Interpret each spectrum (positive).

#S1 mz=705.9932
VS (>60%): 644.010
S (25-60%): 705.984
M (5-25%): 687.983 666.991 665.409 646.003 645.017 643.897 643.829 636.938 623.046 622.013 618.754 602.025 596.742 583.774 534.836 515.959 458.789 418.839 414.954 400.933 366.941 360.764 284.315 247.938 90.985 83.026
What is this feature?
Formula C19H22FNO22S ([M+K]+), rings plus double bonds: 9. No structure assigned. It comes off at 88 s.
Peak formulas, by exact mass: 83.026: C3H8K+; 90.985: C2H3O2S+; 636.938: C15H15FKO22S+; 644.010: C18H20FKNO21+; 645.017: C18H21FKNO21+•; 687.983: C19H20FKNO21S+

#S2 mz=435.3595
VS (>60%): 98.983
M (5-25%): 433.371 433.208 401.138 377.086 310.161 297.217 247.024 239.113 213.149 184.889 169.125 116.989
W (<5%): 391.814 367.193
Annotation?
The ion is C24H52O4P+. Confidence 0.98. It comes off at 459 s.
Structure candidates for C24H51O4P [M+H]+, most likely first: Tris(2-ethylhexyl)phosphate, CCCCC(CC)COP(=O)(OCC(CC)CCCC)OCC(CC)CCCC (0.43); trioctyl phosphate, CCCCCCCCOP(=O)(OCCCCCCCC)OCCCCCCCC (0.03); not listed (0.54)
Peak formulas, by exact mass: 98.983: H4O4P+; 297.217: C14H34O4P+

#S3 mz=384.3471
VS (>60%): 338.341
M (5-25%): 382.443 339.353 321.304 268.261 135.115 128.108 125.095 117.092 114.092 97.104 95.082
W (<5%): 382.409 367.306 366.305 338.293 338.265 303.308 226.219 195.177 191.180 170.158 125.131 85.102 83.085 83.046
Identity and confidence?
The ion is C23H46NO3+. Confidence 0.99. It comes off at 461 s.
Peak formulas, by exact mass: 83.085: C6H11+; 114.092: C6H12NO+; 125.095: C8H13O+; 268.261: C17H34NO+; 338.341: C22H44NO+

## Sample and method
MS platform: maXis
Study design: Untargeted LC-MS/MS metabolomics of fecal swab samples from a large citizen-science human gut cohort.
Run details: run type: blank
Title: AmericanGut3K dataset
MassIVE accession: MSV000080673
